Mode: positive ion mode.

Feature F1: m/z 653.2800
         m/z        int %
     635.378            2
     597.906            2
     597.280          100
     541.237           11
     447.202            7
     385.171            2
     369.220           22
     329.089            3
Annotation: Ion C36H40F3N2O6+; neutral C36H39F3N2O6, RDBE 17; structure open. Elutes at 597 s.

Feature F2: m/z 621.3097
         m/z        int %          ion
     621.311          100  precursor
     565.250           10 C29H43O7P2+ loss of C4H8
     509.187           96 C25H35O7P2+
     453.124           47 C21H27O7P2+
     433.155           26 C19H31O7P2+
     335.178           23 C19H28O3P+
     279.115           46 C15H20O3P+
     271.206           39   C19H27O+
     223.053           36 C11H12O3P+
     215.144           23   C15H19O+
Annotation: C33H51O7P2+; most likely C33H50O7P2 as [M+H]+. No structure assigned. Class: Benzene and substituted derivatives. Elutes at 748 s.
Possible structures for C33H50O7P2 [M+H]+ (probability): CC(C)(C)c1ccc(OP2OCC3(CO2)COP(=O)(Oc2ccc(C(C)(C)C)cc2C(C)(C)C)OC3)c(C(C)(C)C)c1, p=0.30; CC(C)(C)c1ccc(OP2(=O)OCC3(CO2)COP(=O)(c2ccc(C(C)(C)C)cc2C(C)(C)C)OC3)c(C(C)(C)C)c1 (in silico), p=0.04; other, p=0.66

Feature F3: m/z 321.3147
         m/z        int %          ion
     321.315          100  precursor
     303.305           20 C22H39+ loss of H2O
     149.133            5    C11H17+
     135.117            7    C10H15+
     123.117            7     C9H15+
     121.101            5     C9H13+
     111.117            8     C8H15+
     109.101           10     C8H13+
      97.101           11     C7H13+
      95.085            9     C7H11+
Annotation: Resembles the [M+H-H2O]+ spectrum of Lactobacillic acid (CCCCCCC1CC1CCCCCCCCCC(=O)O, m/z 279.2682); the precursor differs by +C3H6. That gives C22H41O+. Elutes at 857 s.

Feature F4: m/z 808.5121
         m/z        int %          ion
     623.504          100
     385.275            6  C25H37O3+
     313.274           15  C19H37O3+
     239.237            7   C16H31O+
     184.074           10
     131.086            9    C10H11+
     119.086            7     C9H11+
     109.101            7     C8H13+
      95.085           10     C7H11+
      91.054            8      C7H7+
Annotation: Lipid: PS 38:6 (C44H74NO10P, [M+H]+). Only the total of carbons and double bonds is known. Elutes at 895 s.

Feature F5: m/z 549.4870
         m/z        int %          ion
     549.488          100  precursor
     239.237           10   C16H31O+
     237.222           19   C16H29O+
     137.133           11    C10H17+
     135.117           19    C10H15+
     123.117           15     C9H15+
     121.101           19     C9H13+
     109.101           24     C8H13+
      97.101           14     C7H13+
      95.085           33     C7H11+
Annotation: C35H65O4+; most likely C35H66O5 as [M+H-H2O]+. No structure assigned. Class: Glycerolipids. Elutes at 897 s.

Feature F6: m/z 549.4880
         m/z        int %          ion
     549.488          100  precursor
     313.274           30  C19H37O3+
     219.211           18    C16H27+
     135.117           27    C10H15+
     123.117           18     C9H15+
     121.101           32     C9H13+
     111.081           13    C7H11O+
     109.101           20     C8H13+
      97.101           18     C7H13+
      95.085           34     C7H11+
Annotation: Ion formula C35H65O4+; adduct and structure open. Class: Glycerolipids. Elutes at 939 s.

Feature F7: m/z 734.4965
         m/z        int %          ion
     549.489          100  C35H65O4+
     324.254            8 C19H34NO3+
     313.275           21  C19H37O3+
     311.260            6  C19H35O3+
     237.222            7   C16H29O+
     219.212            8    C16H27+
     184.074           17
     135.117            5    C10H15+
     121.101            9     C9H13+
      95.085            8     C7H11+
Annotation: Fragments are those of a phosphatidylserine. Mass fits PS 32:1, C38H72NO10P, as [M+H]+. Elutes at 947 s.

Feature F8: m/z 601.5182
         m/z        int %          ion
     601.520          100  precursor
     177.164           18    C13H21+
     135.117           17    C10H15+
     123.117           12     C9H15+
     121.101           22     C9H13+
     109.101           27     C8H13+
     107.086           20     C8H11+
      97.101           10     C7H13+
      95.085           40     C7H11+
      93.070           25      C7H9+
Annotation: C39H69O4+; most likely C39H70O5 as [M+H-H2O]+. No structure assigned. Elutes at 971 s.

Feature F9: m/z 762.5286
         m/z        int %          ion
     621.489           17
     577.520          100  C37H69O4+
     265.253            4   C18H33O+
     237.222            5   C16H29O+
     184.074           13
     135.117            5    C10H15+
     123.117            4     C9H15+
     121.101            5     C9H13+
     109.101            5     C8H13+
      95.085            8     C7H11+
Annotation: [M+H]+ of PS 34:1, C40H76NO10P (rule-based lipid annotation). Elutes at 1040 s.

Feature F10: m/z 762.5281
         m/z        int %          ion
     577.520          100  C37H69O4+
     341.306           24  C21H41O3+
     324.254            9 C19H34NO3+
     237.222            7   C16H29O+
     219.211            8    C16H27+
     135.117            9    C10H15+
     123.117            6     C9H15+
     121.101           11     C9H13+
      97.101            7     C7H13+
      95.085           10     C7H11+
Annotation: Level 3: PS 34:1 | C40H76NO10P | [M+H]+. Elutes at 1060 s.

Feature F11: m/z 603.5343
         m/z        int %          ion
     603.536          100  precursor
     341.306           14  C21H41O3+
     263.237            8   C18H31O+
     137.133           12    C10H17+
     135.117            9    C10H15+
     123.117           16     C9H15+
     121.101           12     C9H13+
     109.101           31     C8H13+
      97.101           16     C7H13+
      95.085           48     C7H11+
Annotation: C39H71O4+; most likely C39H72O5 as [M+H-H2O]+. No structure assigned. Elutes at 1077 s.

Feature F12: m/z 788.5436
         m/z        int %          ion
     647.502            5 C36H72O7P+
     646.490            4
     603.536          100  C39H71O4+
     350.270            6 C21H36NO3+
     341.306           12  C21H41O3+
     337.275            5  C21H37O3+
     267.269            4   C18H35O+
     109.101            6     C8H13+
      97.101            4     C7H13+
      95.085           11     C7H11+
Annotation: phosphatidylserine; PS 36:2; C42H78NO10P; [M+H]+. Elutes at 1086 s.

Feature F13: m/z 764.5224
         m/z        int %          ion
     623.505          100  C41H67O4+
     337.275           84  C21H37O3+
     203.180           18    C15H23+
     184.074           25 C5H15NO4P+
     133.101           15    C10H13+
     121.101           14     C9H13+
     119.086           18     C9H11+
     109.101           13     C8H13+
      95.085           26     C7H11+
      91.054           15      C7H7+
Annotation: Ion formula C43H75NO8P+; adduct and structure open. Class: Glycerophospholipids. Elutes at 1089 s.

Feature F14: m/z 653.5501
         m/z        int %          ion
     653.552          100  precursor
     203.180           17    C15H23+
     133.102           23    C10H13+
     131.086           18    C10H11+
     119.086           32     C9H11+
     109.101           26     C8H13+
     105.070           25      C8H9+
      95.085           45     C7H11+
      93.070           21      C7H9+
      91.054           32      C7H7+
Annotation: Ion formula C43H73O4+; adduct and structure open. Elutes at 1089 s.

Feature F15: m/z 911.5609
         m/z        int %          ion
     911.562            2  precursor
     669.544            2
     651.534           16
     629.552           13  C41H73O4+
     443.254            2
     341.306           10  C21H41O3+
     283.020          100 C6H13NaO9P+
     265.009            4 C6H11NaO8P+
     205.195            1
     203.053            3
Annotation: [M+Na]+ of PI 38:3, C47H85O13P. Elutes at 1124 s.

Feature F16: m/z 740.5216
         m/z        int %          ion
     599.505          100  C39H67O4+
     367.285            7  C22H39O4+
     330.280            9  C22H36NO+
     313.275           90  C19H37O3+
     239.238            8   C16H31O+
     203.180           15    C15H23+
     184.074           14 C5H15NO4P+
     119.086           10     C9H11+
     109.101            8     C8H13+
      95.085           11     C7H11+
Annotation: Ion formula C41H75NO8P+; adduct and structure open. Elutes at 1168 s.

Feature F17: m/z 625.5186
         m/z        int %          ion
     625.520           45  precursor
     339.290          100  C21H39O3+
     203.180           25    C15H23+
     133.101           24    C10H13+
     121.101           30     C9H13+
     119.086           32     C9H11+
     109.101           28     C8H13+
     105.070           25      C8H9+
      95.085           47     C7H11+
      91.054           25      C7H7+
Annotation: Ion formula C41H69O4+; adduct and structure open. Elutes at 1170 s.

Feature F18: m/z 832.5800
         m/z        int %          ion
     832.584           24  precursor
     773.510           46 C43H75NaO8P+ loss of C3H9N
     649.518          100
     627.536           21
     491.254            3
     184.074            2
     146.982           36 C2H5NaO4P+
Annotation: C46H84NNaO8P+; most likely C46H84NO8P as [M+Na]+. No structure assigned. Class: Glycerophospholipids. Elutes at 1208 s.

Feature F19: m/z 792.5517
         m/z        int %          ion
     651.536          100  C43H71O4+
     339.290            9  C21H39O3+
     265.253           10   C18H33O+
     184.074           34 C5H15NO4P+
     121.101            8     C9H13+
     119.086            8     C9H11+
     109.101            8     C8H13+
      95.086           12     C7H11+
      93.070            7      C7H9+
      91.054            8      C7H7+
Annotation: Ion formula C45H79NO8P+; adduct and structure open. Class: Glycerophospholipids. Elutes at 1215 s.

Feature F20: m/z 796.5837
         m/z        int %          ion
     737.585           18 C44H82O6P+ loss of CHNO2
     736.609           57
     735.781            8
     655.637            3
     654.649            7
     653.690            2
     613.587            3
     612.566           10
     185.059            3
     184.076          100  C12H10NO+
Annotation: C45H83NO8P+; most likely C45H82NO8P as [M+H]+. No structure assigned. Class: Glycerophospholipids. Elutes at 1216 s.

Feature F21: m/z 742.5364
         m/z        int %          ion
     601.520          100  C39H69O4+
     339.290           17  C21H39O3+
     313.275           14  C19H37O3+
     239.237            6   C16H31O+
     184.074           56 C5H15NO4P+
     135.117            6    C10H15+
     121.101            8     C9H13+
     109.101           10     C8H13+
      95.085           14     C7H11+
      93.070            7      C7H9+
Annotation: Ion formula C41H77NO8P+; adduct and structure open. Elutes at 1223 s.

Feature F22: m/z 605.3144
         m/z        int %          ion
     605.317           47  precursor
     343.087            9
     335.178           39 C19H28O3P+
     297.126           14
     279.115          100 C15H20O3P+
     271.206           53   C19H27O+
     243.175            9   C17H23O+
     223.052           25 C11H12O3P+
     215.144           26   C15H19O+
     213.164           11    C16H21+
Annotation: Bis (2,4-di-tert-butylphenyl) pentaerythritol diphosphite, C33H50O6P2, [M+H]+, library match (level 2). SMILES CC(C)(C)c1cc(C(C)(C)C)ccc1OP1OCC2(CO1)COP(Oc1ccc(C(C)(C)C)cc1C(C)(C)C)OC2. Elutes at 1240 s.

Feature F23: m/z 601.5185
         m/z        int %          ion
     601.521           32  precursor
     341.306           40  C21H41O3+
     313.274          100  C19H37O3+
     135.117           29    C10H15+
     123.117           22     C9H15+
     121.101           41     C9H13+
     109.101           42     C8H13+
     107.086           37     C8H11+
      95.085           71     C7H11+
      93.070           49      C7H9+
Annotation: Ion formula C39H69O4+; adduct and structure open. Elutes at 1248 s.

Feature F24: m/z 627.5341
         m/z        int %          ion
     627.535           37  precursor
     341.306          100  C21H41O3+
     203.180           23    C15H23+
     133.101           19    C10H13+
     119.086           25     C9H11+
     109.101           19     C8H13+
     105.070           17      C8H9+
      95.085           35     C7H11+
      93.070           12      C7H9+
      91.054           22      C7H7+
Annotation: C41H71O4+; most likely C41H72O5 as [M+H-H2O]+. No structure assigned. Elutes at 1281 s.

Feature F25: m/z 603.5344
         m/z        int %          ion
     603.536          100  precursor
     147.117           10    C11H15+
     137.133           19    C10H17+
     135.117           13    C10H15+
     123.117           23     C9H15+
     121.101           15     C9H13+
     109.101           43     C8H13+
      97.101           23     C7H13+
      95.085           78     C7H11+
      93.070           11      C7H9+
Annotation: C39H71O4+; most likely C39H72O5 as [M+H-H2O]+. No structure assigned. Elutes at 1294 s.

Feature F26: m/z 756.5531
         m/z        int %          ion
     615.536          100  C40H71O4+
     341.306           98  C21H41O3+
     327.290           14  C20H39O3+
     191.180           13    C14H23+
     184.074           12 C5H15NO4P+
     121.101           11     C9H13+
     109.101           12     C8H13+
     107.085           11     C8H11+
      95.085           16     C7H11+
      93.070           12      C7H9+
Annotation: Ion formula C42H79NO8P+; adduct and structure open. Elutes at 1306 s.

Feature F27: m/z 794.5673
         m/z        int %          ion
     654.556           13
     653.551          100  C43H73O4+
     356.296            5  C24H38NO+
     341.306            8  C21H41O3+
     203.180            5    C15H23+
     184.074           43 C5H15NO4P+
     119.086            6     C9H11+
     109.101            6     C8H13+
      95.085            7     C7H11+
      91.054            5      C7H7+
Annotation: Ion formula C45H81NO8P+; adduct and structure open. Elutes at 1309 s.

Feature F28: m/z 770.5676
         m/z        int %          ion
     629.551          100  C41H73O4+
     341.306           41  C21H41O3+
     332.295            5  C22H38NO+
     184.074           40 C5H15NO4P+
     135.117            4    C10H15+
     123.117            4
     121.101            7     C9H13+
     109.101            6     C8H13+
      95.085            9     C7H11+
      93.070            4
Annotation: Ion formula C43H81NO8P+; adduct and structure open. Class: Glycerophospholipids. Elutes at 1327 s.

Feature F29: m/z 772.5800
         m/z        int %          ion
     631.558          100
     630.556           16
     629.549            8  C41H73O4+
     343.312           28
     342.309           61
     341.306           42  C21H41O3+
     184.074           50 C5H15NO4P+
     123.117            8     C9H15+
     109.101            8     C8H13+
      95.085           10     C7H11+
Annotation: Level 4: C43H83NO8P+. Elutes at 1338 s.

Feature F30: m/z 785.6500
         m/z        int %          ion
     767.740           16
     726.647            8
     725.682           26
     724.927            3
     644.672            9  C44H86NO+
     643.685            2
     184.072          100
Annotation: Level 3: SM 40:2;O2 | C45H89N2O6P | [M+H]+. Elutes at 1363 s.

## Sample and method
Source: Homo sapiens
Instrument: LTQ Orbitrap Velos
Method: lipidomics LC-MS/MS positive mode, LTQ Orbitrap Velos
Treatment: Ebola virus infection
Material: hepatocarcinoma cell line cells
Extract: chloroform/methanol lipid phase (MPLEx)
Time: 48 h
Title: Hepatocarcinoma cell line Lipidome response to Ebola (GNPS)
Tags: omics, lipidomics, Ebola
Accession: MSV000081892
